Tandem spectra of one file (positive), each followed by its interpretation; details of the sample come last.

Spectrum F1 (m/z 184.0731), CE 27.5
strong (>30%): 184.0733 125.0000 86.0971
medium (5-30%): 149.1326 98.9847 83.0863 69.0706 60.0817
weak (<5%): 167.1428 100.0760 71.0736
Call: Fragment formulas: 125.0000 C2H6O4P+, 86.0971 C5H12N+, 60.0817 C3H10N+. [M]+ of C5H15NO4P: Phosphocholine, C[N+](C)(C)CCOP(=O)([O-])O.
Chance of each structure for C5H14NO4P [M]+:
Phosphocholine, C[N+](C)(C)CCOP(=O)([O-])O 0.94
not listed 0.06

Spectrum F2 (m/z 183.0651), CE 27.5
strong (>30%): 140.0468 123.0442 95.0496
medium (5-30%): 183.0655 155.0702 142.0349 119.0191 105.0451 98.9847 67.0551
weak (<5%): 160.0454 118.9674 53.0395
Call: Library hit: Syringaldehyde; C9H10O4; [M+H]+; COc1cc(C=O)cc(OC)c1O. Belongs to Benzenoids / Phenols.

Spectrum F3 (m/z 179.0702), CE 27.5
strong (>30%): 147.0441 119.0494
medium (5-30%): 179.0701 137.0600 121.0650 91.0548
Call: Main product ions: 147.0441 C9H7O2+, 121.0650 C8H9O+, 119.0494 C8H7O+. Ion formula C10H11O3+; adduct and structure open.
Chance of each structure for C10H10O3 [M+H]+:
Methyl 4-hydroxycinnamate, COC(=O)C=Cc1ccc(O)cc1 0.36
Coniferyl aldehyde, COc1cc(C=CC=O)ccc1O 0.07
not listed 0.57

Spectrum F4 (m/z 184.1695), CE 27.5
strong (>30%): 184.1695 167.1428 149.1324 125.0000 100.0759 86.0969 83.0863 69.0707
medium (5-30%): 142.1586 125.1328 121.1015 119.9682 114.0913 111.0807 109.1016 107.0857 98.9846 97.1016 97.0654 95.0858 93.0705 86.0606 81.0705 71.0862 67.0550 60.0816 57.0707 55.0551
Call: Ion formula C11H22NO+; adduct and structure open.
Chance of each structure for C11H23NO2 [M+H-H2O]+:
3-hydroxyundecanamide, CCCCCCCCC(O)CC(N)=O 0.23
not listed 0.77

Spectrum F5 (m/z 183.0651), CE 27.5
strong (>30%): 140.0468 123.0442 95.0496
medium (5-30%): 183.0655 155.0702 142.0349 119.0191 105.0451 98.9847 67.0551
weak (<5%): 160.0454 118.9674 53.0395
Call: Main product ions: 155.0702 C8H11O3+, 123.0442 C7H7O2+, 95.0496 C6H7O+, 67.0551 C5H7+. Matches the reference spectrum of Syringaldehyde. Formula C9H10O4, ion [M+H]+, structure COc1cc(C=O)cc(OC)c1O. A positional isomer or stereoisomer could give the same spectrum. Class: Benzenoids / Phenols.

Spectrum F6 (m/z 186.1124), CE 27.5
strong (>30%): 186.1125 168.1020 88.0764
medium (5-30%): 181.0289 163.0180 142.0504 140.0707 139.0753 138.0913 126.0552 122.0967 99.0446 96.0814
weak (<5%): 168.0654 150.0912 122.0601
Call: Likely formula C9H15NO3 ([M+H]+, ion C9H16NO3+).

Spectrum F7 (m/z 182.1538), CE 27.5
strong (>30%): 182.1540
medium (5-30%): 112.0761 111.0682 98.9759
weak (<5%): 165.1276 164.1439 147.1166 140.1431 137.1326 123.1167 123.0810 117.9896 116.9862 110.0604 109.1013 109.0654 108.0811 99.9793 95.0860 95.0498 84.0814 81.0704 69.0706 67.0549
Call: Fragments: 164.1439 C11H18N+, 112.0761 C6H10NO+, 109.0654 C7H9O+, 108.0811 C7H10N+, 95.0860 C7H11+, 81.0704 C6H9+. Likely formula C11H19NO ([M+H]+, ion C11H20NO+).

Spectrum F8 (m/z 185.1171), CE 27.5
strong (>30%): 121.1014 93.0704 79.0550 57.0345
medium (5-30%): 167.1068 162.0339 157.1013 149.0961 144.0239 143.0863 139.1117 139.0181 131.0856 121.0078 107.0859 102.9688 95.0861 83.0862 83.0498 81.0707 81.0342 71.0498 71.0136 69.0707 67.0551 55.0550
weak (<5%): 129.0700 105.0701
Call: Ion formula C10H17O3+; adduct and structure open.

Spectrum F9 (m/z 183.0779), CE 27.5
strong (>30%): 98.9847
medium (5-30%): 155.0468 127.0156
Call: [M+H]+ of C6H15O4P: Triethyl phosphate, CCOP(=O)(OCC)OCC. Likely class: Organic phosphoric acids and derivatives.
Chance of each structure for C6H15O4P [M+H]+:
Triethyl phosphate, CCOP(=O)(OCC)OCC 0.98
not listed 0.02

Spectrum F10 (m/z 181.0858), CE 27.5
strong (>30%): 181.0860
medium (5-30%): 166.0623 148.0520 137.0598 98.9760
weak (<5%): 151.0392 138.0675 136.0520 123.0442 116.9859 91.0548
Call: Peaks explained: 151.0392 C8H7O3+, 137.0598 C8H9O2+, 123.0442 C7H7O2+, 91.0548 C7H7+. Ion formula C10H13O3+; adduct and structure open.
Chance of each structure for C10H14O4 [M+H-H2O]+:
3,4,5-Trimethoxybenzyl alcohol, COc1cc(CO)cc(OC)c1OC 0.45
(2,3,4-trimethoxyphenyl)methanol, COc1ccc(CO)c(OC)c1OC 0.03
not listed 0.52

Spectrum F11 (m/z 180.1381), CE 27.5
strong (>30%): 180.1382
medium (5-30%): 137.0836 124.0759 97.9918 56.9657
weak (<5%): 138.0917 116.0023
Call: Ion formula C11H18NO+; adduct and structure open.

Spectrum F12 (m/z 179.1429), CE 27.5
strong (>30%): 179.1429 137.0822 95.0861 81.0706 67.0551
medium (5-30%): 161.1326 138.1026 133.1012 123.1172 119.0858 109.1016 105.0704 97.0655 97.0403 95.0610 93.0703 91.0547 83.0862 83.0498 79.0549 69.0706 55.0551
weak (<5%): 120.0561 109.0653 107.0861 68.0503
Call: Ion formula C12H19O+; adduct and structure open.

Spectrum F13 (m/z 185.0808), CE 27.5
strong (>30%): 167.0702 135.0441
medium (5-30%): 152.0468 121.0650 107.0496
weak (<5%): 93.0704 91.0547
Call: Likely formula C9H12O4 ([M+H]+, ion C9H13O4+). Likely class: Phenols.
Chance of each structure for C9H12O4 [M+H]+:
Vanylglycol, COc1cc(C(O)CO)ccc1O 0.10
not listed 0.90

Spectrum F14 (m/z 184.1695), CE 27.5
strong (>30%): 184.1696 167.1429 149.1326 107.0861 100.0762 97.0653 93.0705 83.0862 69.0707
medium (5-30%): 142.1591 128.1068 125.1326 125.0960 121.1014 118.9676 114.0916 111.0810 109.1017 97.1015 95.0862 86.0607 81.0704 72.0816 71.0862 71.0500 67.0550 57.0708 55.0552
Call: Fragments: 149.1326 C11H17+, 83.0862 C6H11+, 69.0707 C5H9+. Ion formula C11H22NO+; adduct and structure open.
Chance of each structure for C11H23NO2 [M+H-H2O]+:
3-hydroxyundecanamide, CCCCCCCCC(O)CC(N)=O 0.23
not listed 0.77

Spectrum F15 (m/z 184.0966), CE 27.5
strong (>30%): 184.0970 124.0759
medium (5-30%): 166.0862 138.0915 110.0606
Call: Likely formula C9H13NO3 ([M+H]+, ion C9H14NO3+).
Chance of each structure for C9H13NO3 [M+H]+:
CC1(C)OC(=O)C2C(=O)NCCC21 0.07
O=C(O)CC12CCCN1C(=O)CC2 (in silico) 0.04
not listed 0.89

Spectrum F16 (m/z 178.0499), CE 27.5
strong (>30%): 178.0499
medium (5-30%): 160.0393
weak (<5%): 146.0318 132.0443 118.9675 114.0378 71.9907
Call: Fragments: 160.0393 C9H6NO2+, 132.0443 C8H6NO+. Likely formula C9H7NO3 ([M+H]+, ion C9H8NO3+).
Chance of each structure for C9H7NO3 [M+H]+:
5-Hydroxyindole-2-carboxylic acid, O=C(O)c1cc2cc(O)ccc2[nH]1 0.49
4-hydroxy-2H-indole-3-carboxylic acid, O=C(O)C1=c2c(O)cccc2=NC1 0.04
7-amino-1-benzofuran-3-carboxylic acid, Nc1cccc2c(C(=O)O)coc12 0.04
not listed 0.43

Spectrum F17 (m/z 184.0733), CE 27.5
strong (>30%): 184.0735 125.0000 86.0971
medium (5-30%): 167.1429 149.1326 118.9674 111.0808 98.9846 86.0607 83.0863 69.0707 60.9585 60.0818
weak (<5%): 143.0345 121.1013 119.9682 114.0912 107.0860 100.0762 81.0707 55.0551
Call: Ion formula C5H15NO4P+; adduct and structure open. Likely class: Organic phosphoric acids and derivatives.

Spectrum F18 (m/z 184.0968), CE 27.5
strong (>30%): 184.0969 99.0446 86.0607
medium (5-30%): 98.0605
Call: Likely formula C9H13NO3 ([M+H]+, ion C9H14NO3+).
Chance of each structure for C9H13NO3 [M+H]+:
4-(pent-4-ynoylamino)butanoic acid, C#CCCC(=O)NCCCC(=O)O 0.36
CC(=O)CCC(=O)N1CCCC1=O (in silico) 0.04
not listed 0.60

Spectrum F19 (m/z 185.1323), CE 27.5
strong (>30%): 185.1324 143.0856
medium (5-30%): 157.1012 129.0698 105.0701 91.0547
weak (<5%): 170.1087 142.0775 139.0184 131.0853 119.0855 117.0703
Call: Fragment formulas: 157.1012 C12H13+, 143.0856 C11H11+, 129.0698 C10H9+, 105.0701 C8H9+. Ion formula C14H17+; adduct and structure open.

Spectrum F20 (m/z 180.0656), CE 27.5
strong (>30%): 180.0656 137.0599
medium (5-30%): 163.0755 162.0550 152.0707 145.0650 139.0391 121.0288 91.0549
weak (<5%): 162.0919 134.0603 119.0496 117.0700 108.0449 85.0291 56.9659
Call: Peaks explained: 162.0550 C9H8NO2+, 152.0707 C8H10NO2+, 139.0391 C7H7O3+, 137.0599 C8H9O2+, 121.0288 C7H5O2+, 91.0549 C7H7+. Ion formula C9H10NO3+; adduct and structure open.
Chance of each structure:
4-(2-isocyanatoethyl)benzene-1,2-diol, O=C=NCCc1ccc(O)c(O)c1 as [M+H]+ 0.42
2-(3,4-dihydroxyphenyl)ethylcarbamic acid, O=C(O)NCCc1ccc(O)c(O)c1 as [M+H-H2O]+ 0.05
dopa, NC(Cc1ccc(O)c(O)c1)C(=O)O as [M+H-H2O]+ 0.05
5,7-dihydroxy-3-methylisoindolin-1-one, CC1NC(=O)c2c(O)cc(O)cc21 as [M+H]+ 0.03
not listed 0.45

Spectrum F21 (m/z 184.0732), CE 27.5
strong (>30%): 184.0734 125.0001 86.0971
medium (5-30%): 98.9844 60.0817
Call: Level 2: Phosphocholine | C5H15NO4P | [M]+ | C[N+](C)(C)CCOP(=O)(O)O. Class: Organic nitrogen compounds > Organonitrogen compounds.

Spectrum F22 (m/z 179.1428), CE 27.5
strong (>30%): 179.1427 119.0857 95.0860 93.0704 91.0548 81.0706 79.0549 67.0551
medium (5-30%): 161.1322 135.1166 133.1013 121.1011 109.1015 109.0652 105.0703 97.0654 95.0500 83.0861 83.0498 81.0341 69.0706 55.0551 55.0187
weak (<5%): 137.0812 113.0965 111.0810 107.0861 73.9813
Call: Fragment formulas: 81.0706 C6H9+, 67.0551 C5H7+. Ion formula C12H19O+; adduct and structure open.

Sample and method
Organism listed for the study: Coptis chinensis
MS platform: Q Exactive
Project: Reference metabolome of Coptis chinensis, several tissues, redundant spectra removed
